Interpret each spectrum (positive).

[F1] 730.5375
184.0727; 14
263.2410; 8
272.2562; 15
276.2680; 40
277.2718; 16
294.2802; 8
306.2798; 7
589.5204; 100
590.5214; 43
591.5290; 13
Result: Ion formula C40H77NO8P+; adduct and structure open. Class: Glycerophospholipids. Eluted at 586 s.
Peak assignments: 184.0727 = C5H15NO4P+; 276.2680 = C19H34N+; 294.2802 = C19H36NO+; 306.2798 = C20H36NO+; 589.5204 = C38H69O4+

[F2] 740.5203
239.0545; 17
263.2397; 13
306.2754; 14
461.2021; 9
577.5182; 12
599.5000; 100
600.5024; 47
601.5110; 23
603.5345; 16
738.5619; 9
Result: Ion formula C41H75NO8P+; adduct and structure open. Class: Glycerophospholipids. Eluted at 727 s.
Peak assignments: 577.5182 = C37H69O4+; 599.5000 = C39H67O4+; 603.5345 = C39H71O4+

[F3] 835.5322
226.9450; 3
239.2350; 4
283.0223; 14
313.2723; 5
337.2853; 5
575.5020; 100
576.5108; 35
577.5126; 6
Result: [M+H]+ of PI 34:2, C43H79O13P. Eluted at 729 s.
Peak assignments: 313.2723 = C19H37O3+; 337.2853 = C18H42O3P+; 575.5020 = C37H67O4+; 576.5108 = C37H68O4+•

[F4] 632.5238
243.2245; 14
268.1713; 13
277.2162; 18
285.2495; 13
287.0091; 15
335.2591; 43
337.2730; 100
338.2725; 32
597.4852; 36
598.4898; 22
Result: Lipid: DG 18:2_18:3 (C39H66O5, [M+NH4]+). Chain lengths come from the fragments; sn-positions and double-bond positions are open. Eluted at 642 s.
Peak assignments: 277.2162 = C18H29O2+; 335.2591 = C21H35O3+; 337.2730 = C21H37O3+; 597.4852 = C39H65O4+ (loss of H2O + NH3)

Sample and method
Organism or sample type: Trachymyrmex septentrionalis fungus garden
Mass spectrometer: maXis
Extract: dichloromethane/methanol
Method: C18 reversed phase, ESI, maXis Q-TOF
Material: fungus garden
Title: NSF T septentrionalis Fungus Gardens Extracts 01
